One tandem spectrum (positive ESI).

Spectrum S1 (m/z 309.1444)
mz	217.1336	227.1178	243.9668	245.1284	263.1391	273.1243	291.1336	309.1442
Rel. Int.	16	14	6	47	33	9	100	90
C15H21N2O5+; most likely C15H20N2O5 as [M+H]+. No structure assigned. (p = 0.95). Collision energy 27.5.
Peaks: m/z 217.1336 C13H17N2O+ (loss of C2H4O4); m/z 227.1178 C14H15N2O+ (loss of CH6O4); m/z 245.1284 C14H17N2O2+ (loss of CH2O2 + H2O); m/z 263.1391 C14H19N2O3+ (loss of CH2O2); m/z 273.1243 C15H17N2O3+ (loss of 2 H2O); m/z 291.1336 C15H19N2O4+ (loss of H2O); m/z 309.1442 C15H21N2O5+ precursor

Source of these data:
Organism listed for the study: Taxus wallichiana var. chinensis
MS platform: Q Exactive
Data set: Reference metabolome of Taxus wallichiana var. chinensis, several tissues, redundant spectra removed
